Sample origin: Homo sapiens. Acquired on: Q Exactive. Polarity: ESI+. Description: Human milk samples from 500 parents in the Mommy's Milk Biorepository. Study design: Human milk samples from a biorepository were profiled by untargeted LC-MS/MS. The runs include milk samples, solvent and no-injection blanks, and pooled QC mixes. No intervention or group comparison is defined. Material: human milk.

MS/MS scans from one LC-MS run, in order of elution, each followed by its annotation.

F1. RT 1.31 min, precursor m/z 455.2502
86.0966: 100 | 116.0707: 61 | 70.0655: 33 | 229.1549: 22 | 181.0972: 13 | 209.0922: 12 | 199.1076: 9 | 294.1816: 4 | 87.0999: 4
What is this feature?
Likely formula C21H34N4O7 ([M+H]+, ion C21H35N4O7+). Likely class: Polypeptides.
Peak formulas, by exact mass: 294.1816 C15H24N3O3+; 229.1549 C11H21N2O3+; 209.0922 C10H13N2O3+; 199.1076 C9H15N2O3+; 181.0972 C9H13N2O2+; 116.0707 C5H10NO2+; 86.0966 C5H12N+; 70.0655 C4H8N+
Ranked candidates for C21H34N4O7 [M+H]+: 15% CCC(C)C(NC(=O)C1CCCN1C(=O)C(N)CCC(=O)O)C(=O)N1CCCC1C(=O)O (in silico); 85% none of these

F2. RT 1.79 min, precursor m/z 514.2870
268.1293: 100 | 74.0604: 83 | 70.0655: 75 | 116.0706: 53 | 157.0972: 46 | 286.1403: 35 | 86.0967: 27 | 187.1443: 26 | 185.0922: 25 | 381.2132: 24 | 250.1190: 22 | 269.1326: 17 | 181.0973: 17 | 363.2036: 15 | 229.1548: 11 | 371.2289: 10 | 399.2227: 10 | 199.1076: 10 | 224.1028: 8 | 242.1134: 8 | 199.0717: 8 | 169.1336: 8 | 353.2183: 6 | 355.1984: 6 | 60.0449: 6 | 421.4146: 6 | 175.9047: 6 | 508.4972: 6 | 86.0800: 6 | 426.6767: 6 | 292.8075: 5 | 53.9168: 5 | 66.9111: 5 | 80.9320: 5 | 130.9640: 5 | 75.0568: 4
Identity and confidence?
Likely formula C23H39N5O8 ([M+H]+, ion C23H40N5O8+). Likely class: Polypeptides.
Peak formulas, by exact mass: 381.2132 C18H29N4O5+; 371.2289 C17H31N4O5+; 363.2036 C18H27N4O4+; 355.1984 C16H27N4O5+; 286.1403 C12H20N3O5+; 268.1293 C12H18N3O4+; 250.1190 C12H16N3O3+; 242.1134 C10H16N3O4+; 229.1548 C11H21N2O3+; 224.1028 C10H14N3O3+; 199.1076 C9H15N2O3+; 199.0717 C8H11N2O4+; 187.1443 C9H19N2O2+; 185.0922 C8H13N2O3+; 181.0973 C9H13N2O2+; 169.1336 C9H17N2O+; 157.0972 C7H13N2O2+; 116.0706 C5H10NO2+; 86.0967 C5H12N+; 74.0604 C3H8NO+; 70.0655 C4H8N+; 60.0449 C2H6NO+

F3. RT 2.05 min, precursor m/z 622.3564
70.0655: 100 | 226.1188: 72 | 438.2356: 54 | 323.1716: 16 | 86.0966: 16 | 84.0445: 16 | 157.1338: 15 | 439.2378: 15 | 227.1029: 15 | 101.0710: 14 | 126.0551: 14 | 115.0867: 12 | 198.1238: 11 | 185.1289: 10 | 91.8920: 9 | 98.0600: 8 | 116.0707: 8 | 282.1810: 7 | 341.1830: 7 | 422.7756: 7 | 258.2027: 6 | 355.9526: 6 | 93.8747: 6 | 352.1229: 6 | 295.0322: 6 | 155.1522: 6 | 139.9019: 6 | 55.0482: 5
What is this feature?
Likely formula C29H47N7O8 ([M+H]+, ion C29H48N7O8+). Likely class: Polypeptides.
Peak formulas, by exact mass: 438.2356 C20H32N5O6+; 341.1830 C15H25N4O5+; 323.1716 C15H23N4O4+; 282.1810 C14H24N3O3+; 227.1029 C10H15N2O4+; 226.1188 C10H16N3O3+; 198.1238 C9H16N3O2+; 185.1289 C9H17N2O2+; 157.1338 C8H17N2O+; 126.0551 C6H8NO2+; 116.0707 C5H10NO2+; 115.0867 C5H11N2O+; 101.0710 C4H9N2O+; 98.0600 C5H8NO+; 86.0966 C5H12N+; 84.0445 C4H6NO+; 70.0655 C4H8N+

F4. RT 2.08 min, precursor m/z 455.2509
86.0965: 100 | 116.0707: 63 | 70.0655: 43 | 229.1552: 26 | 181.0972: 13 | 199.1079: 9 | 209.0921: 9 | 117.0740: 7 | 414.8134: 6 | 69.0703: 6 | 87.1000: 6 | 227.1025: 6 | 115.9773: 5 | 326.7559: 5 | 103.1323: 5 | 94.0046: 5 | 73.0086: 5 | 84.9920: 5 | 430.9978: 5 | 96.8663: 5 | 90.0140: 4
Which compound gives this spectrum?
Likely formula C21H34N4O7 ([M+H]+, ion C21H35N4O7+). Likely class: Polypeptides.
Peak formulas, by exact mass: 229.1552 C11H21N2O3+; 227.1025 C10H15N2O4+; 209.0921 C10H13N2O3+; 199.1079 C9H15N2O3+; 181.0972 C9H13N2O2+; 116.0707 C5H10NO2+; 86.0965 C5H12N+; 84.9920 C3HO3+; 70.0655 C4H8N+; 69.0703 C5H9+
Ranked candidates for C21H34N4O7 [M+H]+: 15% CCC(C)C(NC(=O)C1CCCN1C(=O)C(N)CCC(=O)O)C(=O)N1CCCC1C(=O)O (in silico); 85% none of these

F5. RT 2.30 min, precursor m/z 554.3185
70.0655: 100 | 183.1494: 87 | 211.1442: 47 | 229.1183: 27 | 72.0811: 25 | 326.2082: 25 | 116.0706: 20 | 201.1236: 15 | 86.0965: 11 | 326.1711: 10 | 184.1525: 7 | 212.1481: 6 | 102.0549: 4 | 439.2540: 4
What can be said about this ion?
Likely formula C26H43N5O8 ([M+H]+, ion C26H44N5O8+). Likely class: Polypeptides.
Peak formulas, by exact mass: 326.2082 C16H28N3O4+; 326.1711 C15H24N3O5+; 229.1183 C10H17N2O4+; 211.1442 C11H19N2O2+; 201.1236 C9H17N2O3+; 183.1494 C10H19N2O+; 116.0706 C5H10NO2+; 102.0549 C4H8NO2+; 86.0965 C5H12N+; 72.0811 C4H10N+; 70.0655 C4H8N+

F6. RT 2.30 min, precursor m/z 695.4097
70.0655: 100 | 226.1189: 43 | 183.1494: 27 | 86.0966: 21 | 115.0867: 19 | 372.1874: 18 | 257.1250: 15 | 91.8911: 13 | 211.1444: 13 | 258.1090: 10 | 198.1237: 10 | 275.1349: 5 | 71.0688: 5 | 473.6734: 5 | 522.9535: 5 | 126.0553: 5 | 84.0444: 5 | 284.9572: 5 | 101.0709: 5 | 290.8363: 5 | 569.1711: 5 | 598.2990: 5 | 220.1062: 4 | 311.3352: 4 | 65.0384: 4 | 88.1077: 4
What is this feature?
Likely formula C32H54N8O9 ([M+H]+, ion C32H55N8O9+). Likely class: Polypeptides.
Peak formulas, by exact mass: 372.1874 C15H26N5O6+; 275.1349 C10H19N4O5+; 257.1250 C10H17N4O4+; 226.1189 C10H16N3O3+; 211.1444 C11H19N2O2+; 198.1237 C9H16N3O2+; 183.1494 C10H19N2O+; 126.0553 C6H8NO2+; 115.0867 C5H11N2O+; 101.0709 C4H9N2O+; 86.0966 C5H12N+; 84.0444 C4H6NO+; 70.0655 C4H8N+; 65.0384 C5H5+

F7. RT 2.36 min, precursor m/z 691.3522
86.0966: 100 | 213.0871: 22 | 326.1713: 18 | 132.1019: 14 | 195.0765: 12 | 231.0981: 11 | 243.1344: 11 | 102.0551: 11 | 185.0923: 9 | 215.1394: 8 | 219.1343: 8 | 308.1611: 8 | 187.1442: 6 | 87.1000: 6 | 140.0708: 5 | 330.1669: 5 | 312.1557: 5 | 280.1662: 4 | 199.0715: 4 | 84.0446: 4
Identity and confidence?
Composition C29H51N6O13+; not identified further.
Peak formulas, by exact mass: 330.1669 C14H24N3O6+; 326.1713 C15H24N3O5+; 312.1557 C14H22N3O5+; 308.1611 C15H22N3O4+; 280.1662 C14H22N3O3+; 243.1344 C11H19N2O4+; 231.0981 C9H15N2O5+; 219.1343 C9H19N2O4+; 215.1394 C10H19N2O3+; 213.0871 C9H13N2O4+; 199.0715 C8H11N2O4+; 195.0765 C9H11N2O3+; 187.1442 C9H19N2O2+; 185.0923 C8H13N2O3+; 140.0708 C7H10NO2+; 132.1019 C6H14NO2+; 102.0551 C4H8NO2+; 86.0966 C5H12N+; 84.0446 C4H6NO+

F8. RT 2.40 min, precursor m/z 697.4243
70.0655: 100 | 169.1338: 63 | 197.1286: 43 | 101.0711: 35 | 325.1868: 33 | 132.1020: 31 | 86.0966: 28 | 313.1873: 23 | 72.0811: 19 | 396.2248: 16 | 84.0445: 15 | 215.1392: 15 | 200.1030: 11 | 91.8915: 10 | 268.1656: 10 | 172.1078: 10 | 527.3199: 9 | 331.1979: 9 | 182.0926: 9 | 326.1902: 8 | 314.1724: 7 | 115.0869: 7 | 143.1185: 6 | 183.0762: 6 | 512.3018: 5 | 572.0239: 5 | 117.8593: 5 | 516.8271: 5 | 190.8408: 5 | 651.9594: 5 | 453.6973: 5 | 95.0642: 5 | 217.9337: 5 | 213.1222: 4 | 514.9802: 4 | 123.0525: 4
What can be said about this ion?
Likely formula C32H56N8O9 ([M+H]+, ion C32H57N8O9+).
Peak formulas, by exact mass: 527.3199 C24H43N6O7+; 396.2248 C18H30N5O5+; 331.1979 C14H27N4O5+; 314.1724 C15H20N7O+; 313.1873 C14H25N4O4+; 268.1656 C13H22N3O3+; 215.1392 C10H19N2O3+; 200.1030 C8H14N3O3+; 197.1286 C10H17N2O2+; 183.0762 C8H11N2O3+; 182.0926 C8H12N3O2+; 172.1078 C7H14N3O2+; 169.1338 C9H17N2O+; 143.1185 C7H15N2O+; 132.1020 C6H14NO2+; 115.0869 C5H11N2O+; 101.0711 C4H9N2O+; 86.0966 C5H12N+; 84.0445 C4H6NO+; 72.0811 C4H10N+; 70.0655 C4H8N+
